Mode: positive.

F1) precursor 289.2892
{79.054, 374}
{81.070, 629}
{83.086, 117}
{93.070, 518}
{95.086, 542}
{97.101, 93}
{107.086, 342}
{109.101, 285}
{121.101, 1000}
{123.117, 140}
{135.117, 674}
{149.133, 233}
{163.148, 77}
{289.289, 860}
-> Ion formula C21H37+; adduct and structure open. (p = 1.00). Retention 602 s.
Peaks: m/z 79.054 C6H7+ | m/z 81.070 C6H9+ | m/z 83.086 C6H11+ | m/z 93.070 C7H9+ | m/z 95.086 C7H11+ | m/z 97.101 C7H13+ | m/z 107.086 C8H11+ | m/z 109.101 C8H13+ | m/z 123.117 C9H15+ | m/z 149.133 C11H17+ | m/z 163.148 C12H19+ | m/z 289.289 C21H37+ precursor

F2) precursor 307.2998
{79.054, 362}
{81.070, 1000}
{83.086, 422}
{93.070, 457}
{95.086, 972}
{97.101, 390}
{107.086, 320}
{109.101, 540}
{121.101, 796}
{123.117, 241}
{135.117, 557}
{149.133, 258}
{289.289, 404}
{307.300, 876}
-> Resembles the [M+H-H2O]+ spectrum of FA 18:1 (m/z 265.2526); the precursor differs by +C3H6. That gives C21H39O+. Most simply C3H6 more (longer chain), position undetermined. Treat the relationship as a lead only. Retention 603 s.
Peaks: m/z 79.054 C6H7+ | m/z 81.070 C6H9+ | m/z 83.086 C6H11+ | m/z 93.070 C7H9+ | m/z 95.086 C7H11+ | m/z 97.101 C7H13+ | m/z 107.086 C8H11+ | m/z 109.101 C8H13+ | m/z 123.117 C9H15+ | m/z 149.133 C11H17+ | m/z 289.289 C21H37+ (loss of H2O) | m/z 307.300 C21H39O+ precursor

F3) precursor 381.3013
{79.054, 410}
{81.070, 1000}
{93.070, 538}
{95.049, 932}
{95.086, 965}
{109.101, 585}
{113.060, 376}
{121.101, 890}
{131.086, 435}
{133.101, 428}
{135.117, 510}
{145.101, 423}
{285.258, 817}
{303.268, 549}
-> Ion C23H41O4+, likely [M+H]+ of C23H40O4; structure open. (p = 0.74). Retention 603 s.
Peaks: m/z 79.054 C6H7+ | m/z 81.070 C6H9+ | m/z 93.070 C7H9+ | m/z 95.049 C6H7O+ | m/z 95.086 C7H11+ | m/z 109.101 C8H13+ | m/z 113.060 C6H9O2+ | m/z 131.086 C10H11+ | m/z 133.101 C10H13+ | m/z 145.101 C11H13+ | m/z 285.258 C21H33+ (loss of C2H8O4) | m/z 303.268 C21H35O+ (loss of C2H6O3)

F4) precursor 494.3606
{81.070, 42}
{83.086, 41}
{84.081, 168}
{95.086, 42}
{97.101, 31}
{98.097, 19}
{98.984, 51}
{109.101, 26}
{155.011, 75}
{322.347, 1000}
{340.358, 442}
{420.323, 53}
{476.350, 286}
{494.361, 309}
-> Tentative: LPE O-20:1 (C25H52NO6P, [M+H]+). Compound class: ether lysophosphatidylethanolamine. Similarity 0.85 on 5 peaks. Retention 604 s.
Peaks: m/z 84.081 C5H10N+ | m/z 155.011 C3H8O5P+ | m/z 322.347 C22H44N+ | m/z 340.358 C22H46NO+ | m/z 494.361 C25H53NO6P+ precursor

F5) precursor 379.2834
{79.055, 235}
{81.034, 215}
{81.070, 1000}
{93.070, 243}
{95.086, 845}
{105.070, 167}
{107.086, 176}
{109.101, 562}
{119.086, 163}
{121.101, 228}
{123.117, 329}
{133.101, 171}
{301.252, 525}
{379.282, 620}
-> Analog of MG 18:3; mass difference +26.0157, +C2H2. Formula C23H38O4, [M+H]+. The formula is firmer than the structure. Retention 604 s.
Peaks: m/z 79.055 C6H7+ | m/z 81.070 C6H9+ | m/z 93.070 C7H9+ | m/z 95.086 C7H11+ | m/z 105.070 C8H9+ | m/z 107.086 C8H11+ | m/z 109.101 C8H13+ | m/z 119.086 C9H11+ | m/z 123.117 C9H15+ | m/z 133.101 C10H13+ | m/z 379.282 C23H39O4+ precursor

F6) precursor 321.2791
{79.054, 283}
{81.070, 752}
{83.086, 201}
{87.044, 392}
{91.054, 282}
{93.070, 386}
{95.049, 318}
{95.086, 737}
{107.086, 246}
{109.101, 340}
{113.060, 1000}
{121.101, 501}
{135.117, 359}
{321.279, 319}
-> Ion formula C21H37O2+; adduct and structure open. (p = 1.00). Retention 604 s.
Peaks: m/z 79.054 C6H7+ | m/z 81.070 C6H9+ | m/z 83.086 C6H11+ | m/z 87.044 C4H7O2+ | m/z 91.054 C7H7+ | m/z 93.070 C7H9+ | m/z 95.049 C6H7O+ | m/z 95.086 C7H11+ | m/z 107.086 C8H11+ | m/z 109.101 C8H13+ | m/z 113.060 C6H9O2+ | m/z 321.279 C21H37O2+ precursor

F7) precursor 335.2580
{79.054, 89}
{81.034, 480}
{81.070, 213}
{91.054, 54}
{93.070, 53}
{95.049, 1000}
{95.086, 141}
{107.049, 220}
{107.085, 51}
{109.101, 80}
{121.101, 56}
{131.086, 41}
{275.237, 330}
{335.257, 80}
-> Ion formula C21H35O3+; adduct and structure open. (p = 1.00). Retention 605 s.
Peaks: m/z 79.054 C6H7+ | m/z 81.034 C5H5O+ | m/z 81.070 C6H9+ | m/z 91.054 C7H7+ | m/z 93.070 C7H9+ | m/z 95.049 C6H7O+ | m/z 95.086 C7H11+ | m/z 107.049 C7H7O+ | m/z 107.085 C8H11+ | m/z 109.101 C8H13+ | m/z 131.086 C10H11+ | m/z 275.237 C19H31O+ (loss of C2H4O2) | m/z 335.257 C21H35O3+ precursor

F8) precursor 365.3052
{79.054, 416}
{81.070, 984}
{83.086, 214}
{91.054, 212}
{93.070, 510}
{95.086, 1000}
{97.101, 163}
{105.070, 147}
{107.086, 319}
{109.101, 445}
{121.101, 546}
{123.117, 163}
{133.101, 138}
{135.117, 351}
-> Ion formula C23H41O3+; adduct and structure open. (p = 1.00). Retention 606 s.
Peaks: m/z 79.054 C6H7+ | m/z 81.070 C6H9+ | m/z 83.086 C6H11+ | m/z 91.054 C7H7+ | m/z 93.070 C7H9+ | m/z 95.086 C7H11+ | m/z 97.101 C7H13+ | m/z 105.070 C8H9+ | m/z 107.086 C8H11+ | m/z 109.101 C8H13+ | m/z 123.117 C9H15+ | m/z 133.101 C10H13+

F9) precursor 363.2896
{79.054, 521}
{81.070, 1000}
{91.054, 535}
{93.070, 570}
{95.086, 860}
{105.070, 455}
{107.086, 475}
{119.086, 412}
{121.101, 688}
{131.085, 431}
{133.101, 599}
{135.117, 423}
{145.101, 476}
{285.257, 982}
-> Ion formula C23H39O3+; adduct and structure open. (p = 1.00). Retention 607 s.
Peaks: m/z 79.054 C6H7+ | m/z 81.070 C6H9+ | m/z 91.054 C7H7+ | m/z 93.070 C7H9+ | m/z 95.086 C7H11+ | m/z 105.070 C8H9+ | m/z 107.086 C8H11+ | m/z 119.086 C9H11+ | m/z 131.085 C10H11+ | m/z 133.101 C10H13+ | m/z 145.101 C11H13+ | m/z 285.257 C21H33+ (loss of C2H6O3)

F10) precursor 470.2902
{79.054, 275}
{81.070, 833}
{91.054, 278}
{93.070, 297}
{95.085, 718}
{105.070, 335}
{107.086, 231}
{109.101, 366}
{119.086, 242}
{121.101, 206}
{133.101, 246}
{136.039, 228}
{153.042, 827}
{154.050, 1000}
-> Best ion formula, uncertain: C28H40NO5+. (p = 0.86). Retention 607 s.
Peaks: m/z 79.054 C6H7+ | m/z 81.070 C6H9+ | m/z 91.054 C7H7+ | m/z 93.070 C7H9+ | m/z 95.085 C7H11+ | m/z 105.070 C8H9+ | m/z 107.086 C8H11+ | m/z 109.101 C8H13+ | m/z 119.086 C9H11+ | m/z 133.101 C10H13+ | m/z 136.039 C7H6NO2+ | m/z 153.042 C7H7NO3+• | m/z 154.050 C7H8NO3+

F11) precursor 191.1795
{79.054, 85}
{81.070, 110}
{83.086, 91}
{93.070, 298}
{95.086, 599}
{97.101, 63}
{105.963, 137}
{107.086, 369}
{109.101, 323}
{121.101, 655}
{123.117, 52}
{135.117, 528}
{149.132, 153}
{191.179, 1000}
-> Ion formula C14H23+; adduct and structure open. (p = 1.00). Retention 608 s.
Peaks: m/z 79.054 C6H7+ | m/z 81.070 C6H9+ | m/z 83.086 C6H11+ | m/z 93.070 C7H9+ (loss of C7H14) | m/z 95.086 C7H11+ (loss of C7H12) | m/z 97.101 C7H13+ (loss of C7H10) | m/z 107.086 C8H11+ (loss of C6H12) | m/z 109.101 C8H13+ (loss of C6H10) | m/z 123.117 C9H15+ (loss of C5H8) | m/z 149.132 C11H17+ (loss of C3H6) | m/z 191.179 C14H23+ precursor

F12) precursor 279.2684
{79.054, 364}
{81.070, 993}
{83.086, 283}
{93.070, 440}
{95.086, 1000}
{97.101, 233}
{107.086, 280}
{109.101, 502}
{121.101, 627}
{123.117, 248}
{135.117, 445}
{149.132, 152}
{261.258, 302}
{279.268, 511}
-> Ion formula C19H35O+; adduct and structure open. (p = 1.00). Retention 608 s.
Peaks: m/z 79.054 C6H7+ | m/z 81.070 C6H9+ | m/z 83.086 C6H11+ | m/z 93.070 C7H9+ | m/z 95.086 C7H11+ | m/z 97.101 C7H13+ | m/z 107.086 C8H11+ | m/z 109.101 C8H13+ | m/z 123.117 C9H15+ | m/z 149.132 C11H17+ | m/z 261.258 C19H33+ (loss of H2O) | m/z 279.268 C19H35O+ precursor

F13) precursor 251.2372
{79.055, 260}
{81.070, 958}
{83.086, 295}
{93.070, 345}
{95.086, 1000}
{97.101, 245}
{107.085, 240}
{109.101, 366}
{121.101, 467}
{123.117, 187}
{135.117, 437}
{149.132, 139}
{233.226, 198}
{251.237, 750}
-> Ion formula C17H31O+; adduct and structure open. (p = 1.00). Retention 608 s.
Peaks: m/z 79.055 C6H7+ | m/z 81.070 C6H9+ | m/z 83.086 C6H11+ | m/z 93.070 C7H9+ | m/z 95.086 C7H11+ | m/z 97.101 C7H13+ | m/z 107.085 C8H11+ | m/z 109.101 C8H13+ | m/z 123.117 C9H15+ | m/z 149.132 C11H17+ | m/z 233.226 C17H29+ (loss of H2O) | m/z 251.237 C17H31O+ precursor

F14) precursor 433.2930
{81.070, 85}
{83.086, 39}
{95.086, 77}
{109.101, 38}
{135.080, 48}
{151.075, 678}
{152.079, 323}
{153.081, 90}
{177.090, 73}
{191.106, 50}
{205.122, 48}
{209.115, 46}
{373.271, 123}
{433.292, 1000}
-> Ion formula C24H42NaO5+; adduct and structure open. This ion alone may not settle the call. (p = 0.91). Retention 609 s.
Peaks: m/z 81.070 C6H9+ | m/z 83.086 C6H11+ | m/z 95.086 C7H11+ | m/z 109.101 C8H13+ | m/z 135.080 C9H11O+ | m/z 151.075 C9H11O2+ | m/z 177.090 C11H13O2+ | m/z 191.106 C12H15O2+ | m/z 205.122 C13H17O2+ | m/z 209.115 C10H18NaO3+ | m/z 373.271 C22H38NaO3+ (loss of C2H4O2) | m/z 433.292 C24H42NaO5+ precursor

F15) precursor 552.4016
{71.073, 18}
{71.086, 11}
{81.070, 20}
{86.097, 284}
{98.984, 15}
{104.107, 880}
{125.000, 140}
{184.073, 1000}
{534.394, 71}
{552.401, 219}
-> [M+H]+ of LPC 20:0, C28H58NO7P (rule-based lipid annotation). Retention 609 s.
Peaks: m/z 86.097 C5H12N+ | m/z 104.107 C5H14NO+ | m/z 125.000 C2H6O4P+ | m/z 184.073 C5H15NO4P+ | m/z 552.401 C28H59NO7P+ precursor

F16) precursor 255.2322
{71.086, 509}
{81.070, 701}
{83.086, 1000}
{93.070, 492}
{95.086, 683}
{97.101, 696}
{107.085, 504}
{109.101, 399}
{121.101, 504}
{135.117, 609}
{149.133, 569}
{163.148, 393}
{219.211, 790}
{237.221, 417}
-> Ion formula C16H31O2+; adduct and structure open. Likely class: Fatty Acyls. (p = 1.00). Retention 610 s.
Peaks: m/z 71.086 C5H11+ | m/z 81.070 C6H9+ | m/z 83.086 C6H11+ | m/z 93.070 C7H9+ | m/z 95.086 C7H11+ | m/z 97.101 C7H13+ | m/z 107.085 C8H11+ | m/z 109.101 C8H13+ | m/z 219.211 C16H27+ (loss of 2 H2O) | m/z 237.221 C16H29O+ (loss of H2O)

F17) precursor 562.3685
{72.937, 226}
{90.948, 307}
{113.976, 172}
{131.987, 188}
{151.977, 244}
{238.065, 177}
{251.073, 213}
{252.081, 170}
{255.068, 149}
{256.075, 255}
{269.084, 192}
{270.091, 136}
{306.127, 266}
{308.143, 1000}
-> Not annotated. Retention 610 s.

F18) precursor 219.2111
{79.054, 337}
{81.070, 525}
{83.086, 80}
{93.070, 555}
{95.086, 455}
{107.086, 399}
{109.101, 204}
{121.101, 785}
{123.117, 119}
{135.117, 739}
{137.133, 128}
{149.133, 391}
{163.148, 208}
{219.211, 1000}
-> Ion formula C16H27+; adduct and structure open. (p = 1.00) Co-elutes with F16, which gives this ion as a fragment: possibly formed in the source. Retention 611 s.
Peaks: m/z 79.054 C6H7+ | m/z 81.070 C6H9+ | m/z 83.086 C6H11+ | m/z 93.070 C7H9+ | m/z 95.086 C7H11+ | m/z 107.086 C8H11+ | m/z 109.101 C8H13+ | m/z 123.117 C9H15+ (loss of C7H12) | m/z 137.133 C10H17+ (loss of C6H10) | m/z 149.133 C11H17+ (loss of C5H10) | m/z 163.148 C12H19+ (loss of C4H8) | m/z 219.211 C16H27+ precursor

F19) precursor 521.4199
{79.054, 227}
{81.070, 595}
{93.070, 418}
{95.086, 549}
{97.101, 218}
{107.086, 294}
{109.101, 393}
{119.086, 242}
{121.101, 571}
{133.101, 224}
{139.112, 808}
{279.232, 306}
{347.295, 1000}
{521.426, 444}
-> Ion formula C32H57O5+; adduct and structure open. (p = 0.93). Retention 611 s.
Peaks: m/z 79.054 C6H7+ | m/z 81.070 C6H9+ | m/z 93.070 C7H9+ | m/z 95.086 C7H11+ | m/z 97.101 C7H13+ | m/z 107.086 C8H11+ | m/z 109.101 C8H13+ | m/z 119.086 C9H11+ | m/z 133.101 C10H13+ | m/z 139.112 C9H15O+ | m/z 279.232 C18H31O2+ | m/z 347.295 C23H39O2+ | m/z 521.426 C32H57O5+ precursor

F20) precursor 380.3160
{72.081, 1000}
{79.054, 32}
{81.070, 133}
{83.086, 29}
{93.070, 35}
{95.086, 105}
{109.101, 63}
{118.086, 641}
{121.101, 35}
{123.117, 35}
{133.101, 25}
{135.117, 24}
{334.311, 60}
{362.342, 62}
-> Ion C23H42NO3+, likely [M+H]+ of C23H41NO3; structure open. (p = 0.96). Retention 611 s.
Peaks: m/z 72.081 C4H10N+ | m/z 81.070 C6H9+ | m/z 95.086 C7H11+ | m/z 109.101 C8H13+ | m/z 118.086 C5H12NO2+ | m/z 334.311 C22H40NO+ (loss of CH2O2)

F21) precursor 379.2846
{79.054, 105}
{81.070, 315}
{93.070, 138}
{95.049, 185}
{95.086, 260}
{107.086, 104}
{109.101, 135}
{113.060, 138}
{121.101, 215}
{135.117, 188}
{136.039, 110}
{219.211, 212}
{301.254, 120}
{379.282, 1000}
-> Not annotated. Retention 613 s.

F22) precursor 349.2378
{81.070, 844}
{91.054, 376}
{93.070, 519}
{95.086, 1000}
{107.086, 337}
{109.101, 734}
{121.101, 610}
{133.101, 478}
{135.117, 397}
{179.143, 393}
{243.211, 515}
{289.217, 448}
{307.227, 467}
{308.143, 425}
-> Ion formula C21H33O4+; adduct and structure open. (p = 1.00). Retention 614 s.
Peaks: m/z 81.070 C6H9+ | m/z 91.054 C7H7+ | m/z 93.070 C7H9+ | m/z 95.086 C7H11+ | m/z 107.086 C8H11+ | m/z 109.101 C8H13+ | m/z 133.101 C10H13+ | m/z 179.143 C12H19O+ | m/z 243.211 C18H27+ | m/z 289.217 C19H29O2+ (loss of C2H4O2) | m/z 307.227 C19H31O3+ (loss of C2H2O)

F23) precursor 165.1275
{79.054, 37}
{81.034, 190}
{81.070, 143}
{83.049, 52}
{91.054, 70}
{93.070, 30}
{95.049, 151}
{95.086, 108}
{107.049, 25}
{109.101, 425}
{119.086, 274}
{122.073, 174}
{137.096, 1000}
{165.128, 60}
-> Ion formula C11H17O+; adduct and structure open. (p = 1.00). Retention 615 s.
Peaks: m/z 81.034 C5H5O+ (loss of C6H12) | m/z 81.070 C6H9+ (loss of C5H8O) | m/z 83.049 C5H7O+ (loss of C6H10) | m/z 91.054 C7H7+ (loss of C4H10O) | m/z 95.049 C6H7O+ (loss of C5H10) | m/z 95.086 C7H11+ (loss of C4H6O) | m/z 109.101 C8H13+ (loss of C3H4O) | m/z 119.086 C9H11+ (loss of C2H6O) | m/z 122.073 C8H10O+• | m/z 137.096 C9H13O+ (loss of C2H4) | m/z 165.128 C11H17O+ precursor

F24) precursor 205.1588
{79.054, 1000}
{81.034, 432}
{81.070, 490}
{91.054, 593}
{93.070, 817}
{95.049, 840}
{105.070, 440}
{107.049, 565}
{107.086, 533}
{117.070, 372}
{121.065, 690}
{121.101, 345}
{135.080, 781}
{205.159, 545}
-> Ion formula C14H21O+; adduct and structure open. (p = 0.99). Retention 616 s.
Peaks: m/z 79.054 C6H7+ | m/z 81.034 C5H5O+ | m/z 81.070 C6H9+ | m/z 91.054 C7H7+ | m/z 93.070 C7H9+ | m/z 95.049 C6H7O+ | m/z 105.070 C8H9+ | m/z 107.049 C7H7O+ (loss of C7H14) | m/z 107.086 C8H11+ (loss of C6H10O) | m/z 117.070 C9H9+ (loss of C5H12O) | m/z 121.065 C8H9O+ (loss of C6H12) | m/z 135.080 C9H11O+ (loss of C5H10) | m/z 205.159 C14H21O+ precursor

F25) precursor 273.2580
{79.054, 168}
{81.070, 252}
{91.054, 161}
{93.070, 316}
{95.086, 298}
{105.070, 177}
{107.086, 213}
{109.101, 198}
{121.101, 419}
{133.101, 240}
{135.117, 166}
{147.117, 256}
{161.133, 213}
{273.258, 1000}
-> Ion formula C20H33+; adduct and structure open. (p = 1.00). Retention 617 s.
Peaks: m/z 79.054 C6H7+ | m/z 81.070 C6H9+ | m/z 91.054 C7H7+ | m/z 93.070 C7H9+ | m/z 95.086 C7H11+ | m/z 105.070 C8H9+ | m/z 107.086 C8H11+ | m/z 109.101 C8H13+ | m/z 133.101 C10H13+ | m/z 147.117 C11H15+ | m/z 161.133 C12H17+ | m/z 273.258 C20H33+ precursor

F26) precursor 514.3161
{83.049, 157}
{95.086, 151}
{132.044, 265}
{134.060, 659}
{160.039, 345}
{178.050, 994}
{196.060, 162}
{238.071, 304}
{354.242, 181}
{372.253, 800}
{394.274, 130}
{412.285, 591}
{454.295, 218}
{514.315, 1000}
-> Ion formula C30H44NO6+; adduct and structure open. (p = 0.98). Retention 618 s.
Peaks: m/z 83.049 C5H7O+ | m/z 95.086 C7H11+ | m/z 132.044 C8H6NO+ | m/z 134.060 C8H8NO+ | m/z 160.039 C9H6NO2+ | m/z 178.050 C9H8NO3+ | m/z 196.060 C9H10NO4+ | m/z 238.071 C11H12NO5+ | m/z 354.242 C23H32NO2+ | m/z 372.253 C23H34NO3+ | m/z 394.274 C26H36NO2+ | m/z 412.285 C26H38NO3+ | m/z 454.295 C28H40NO4+ (loss of C2H4O2) | m/z 514.315 C30H44NO6+ precursor

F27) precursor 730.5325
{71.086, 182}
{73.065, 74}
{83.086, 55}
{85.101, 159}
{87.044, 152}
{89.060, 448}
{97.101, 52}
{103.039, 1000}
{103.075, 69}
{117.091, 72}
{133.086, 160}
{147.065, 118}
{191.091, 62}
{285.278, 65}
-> Ion C36H76NO13+, likely [M+NH4]+ of C36H72O13; structure open. (p = 0.97). Retention 619 s.
Peaks: m/z 71.086 C5H11+ | m/z 73.065 C4H9O+ | m/z 83.086 C6H11+ | m/z 85.101 C6H13+ | m/z 87.044 C4H7O2+ | m/z 89.060 C4H9O2+ | m/z 97.101 C7H13+ | m/z 103.039 C4H7O3+ | m/z 103.075 C5H11O2+ | m/z 117.091 C6H13O2+ | m/z 133.086 C6H13O3+ | m/z 147.065 C6H11O4+ | m/z 191.091 C8H15O5+
Chance of each structure for C36H72O13 [M+NH4]+: CCCCCCCCCCCCCCOCCOCCOCCOCCOCCOCCOCCOCCOCCOCCOCC(=O)O (0.30) | CCCCCCCCCCOCCOCCOCCOCCOCCOCCOCCOCCOCCOCCOCC(=O)OC(C)(C)C (0.14) | not listed (0.56)

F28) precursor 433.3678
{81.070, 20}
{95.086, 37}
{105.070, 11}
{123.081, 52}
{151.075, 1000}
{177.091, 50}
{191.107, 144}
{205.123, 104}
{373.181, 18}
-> Ion C28H49O3+, likely [M+H]+ of C28H48O3; structure open. Likely class: Prenol lipids. (p = 0.95). Retention 621 s.
Peaks: m/z 123.081 C8H11O+ | m/z 151.075 C9H11O2+ | m/z 177.091 C11H13O2+ | m/z 191.107 C12H15O2+ | m/z 205.123 C13H17O2+
Chance of each structure for C28H48O3 [M+H]+: 13'-Hydroxy-gamma-tocopherol, Cc1c(O)cc2c(c1C)OC(C)(CCCC(C)CCCC(C)CCCC(C)CO)CC2 (0.30) | Cc1cc(O)c(C)c2c1OC(C)(CCCC(C)CCCC(C)CCCC(C)CO)CC2 (in silico) (0.04) | not listed (0.66)

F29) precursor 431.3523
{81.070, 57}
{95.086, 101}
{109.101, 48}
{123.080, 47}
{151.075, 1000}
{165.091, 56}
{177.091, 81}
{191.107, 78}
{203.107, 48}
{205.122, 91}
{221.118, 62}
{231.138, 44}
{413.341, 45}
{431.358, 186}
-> Ion formula C28H47O3+; adduct and structure open. (p = 1.00). Retention 622 s.
Peaks: m/z 81.070 C6H9+ | m/z 95.086 C7H11+ | m/z 109.101 C8H13+ | m/z 123.080 C8H11O+ | m/z 151.075 C9H11O2+ | m/z 165.091 C10H13O2+ | m/z 177.091 C11H13O2+ | m/z 191.107 C12H15O2+ | m/z 203.107 C13H15O2+ | m/z 205.122 C13H17O2+ | m/z 221.118 C13H17O3+ | m/z 231.138 C15H19O2+ | m/z 413.341 C28H45O2+ (loss of H2O)

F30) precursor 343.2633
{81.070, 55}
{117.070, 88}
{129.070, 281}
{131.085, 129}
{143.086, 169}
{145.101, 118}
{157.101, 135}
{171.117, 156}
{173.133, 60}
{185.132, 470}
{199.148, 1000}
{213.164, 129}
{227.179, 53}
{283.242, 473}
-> Ion formula C23H35O2+; adduct and structure open. (p = 1.00). Retention 622 s.
Peaks: m/z 81.070 C6H9+ | m/z 117.070 C9H9+ | m/z 129.070 C10H9+ | m/z 131.085 C10H11+ | m/z 143.086 C11H11+ | m/z 145.101 C11H13+ | m/z 157.101 C12H13+ | m/z 171.117 C13H15+ | m/z 173.133 C13H17+ | m/z 185.132 C14H17+ | m/z 199.148 C15H19+ | m/z 213.164 C16H21+ | m/z 227.179 C17H23+ | m/z 283.242 C21H31+ (loss of C2H4O2)
Chance of each structure for C23H38O4 [M+H-2H2O]+: Meteneprost, C=C1CC(O)C(C=CC(O)C(C)(C)CCCC)C1CC=CCCCC(=O)O (0.11) | not listed (0.89)

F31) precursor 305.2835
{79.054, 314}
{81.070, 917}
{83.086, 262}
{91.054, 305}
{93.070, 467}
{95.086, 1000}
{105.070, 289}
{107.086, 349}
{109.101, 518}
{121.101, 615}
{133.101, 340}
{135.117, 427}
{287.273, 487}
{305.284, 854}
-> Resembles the [M+H-H2O]+ spectrum of FA 18:2 (m/z 263.2369); the precursor differs by +C3H6. That gives C21H37O+. Likely change: C3H6 more (longer chain). Retention 623 s.
Peaks: m/z 79.054 C6H7+ | m/z 81.070 C6H9+ | m/z 83.086 C6H11+ | m/z 91.054 C7H7+ | m/z 93.070 C7H9+ | m/z 95.086 C7H11+ | m/z 105.070 C8H9+ | m/z 107.086 C8H11+ | m/z 109.101 C8H13+ | m/z 133.101 C10H13+ | m/z 287.273 C21H35+ (loss of H2O) | m/z 305.284 C21H37O+ precursor

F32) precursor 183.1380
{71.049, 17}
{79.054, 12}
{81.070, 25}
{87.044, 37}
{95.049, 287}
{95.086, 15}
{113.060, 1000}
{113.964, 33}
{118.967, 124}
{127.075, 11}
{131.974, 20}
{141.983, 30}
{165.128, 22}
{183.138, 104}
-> Ion formula C11H19O2+; adduct and structure open. (p = 1.00). Retention 624 s.
Peaks: m/z 95.049 C6H7O+ (loss of C5H12O) | m/z 113.060 C6H9O2+ (loss of C5H10) | m/z 183.138 C11H19O2+ precursor

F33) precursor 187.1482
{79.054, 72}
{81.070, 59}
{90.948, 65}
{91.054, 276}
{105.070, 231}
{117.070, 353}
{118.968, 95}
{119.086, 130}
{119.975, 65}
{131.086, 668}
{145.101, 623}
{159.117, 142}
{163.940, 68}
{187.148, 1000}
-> Ion formula C14H19+; adduct and structure open. (p = 1.00). Retention 625 s.
Peaks: m/z 79.054 C6H7+ | m/z 81.070 C6H9+ | m/z 91.054 C7H7+ (loss of C7H12) | m/z 105.070 C8H9+ (loss of C6H10) | m/z 117.070 C9H9+ (loss of C5H10) | m/z 119.086 C9H11+ (loss of C5H8) | m/z 131.086 C10H11+ (loss of C4H8) | m/z 145.101 C11H13+ (loss of C3H6) | m/z 159.117 C12H15+ (loss of C2H4) | m/z 187.148 C14H19+ precursor

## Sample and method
The study covers: Homo sapiens, Solanum lycopersicum
Acquired on: Q Exactive
Run details: material: mixture of extracts; group: mixture percent fecal 1_fecal 2_tomato_serum: 50_50_0_0; extract: 70/30 methanol/water, SPE; method: C18-polar chromatography, positive mode, Q Exactive
Title: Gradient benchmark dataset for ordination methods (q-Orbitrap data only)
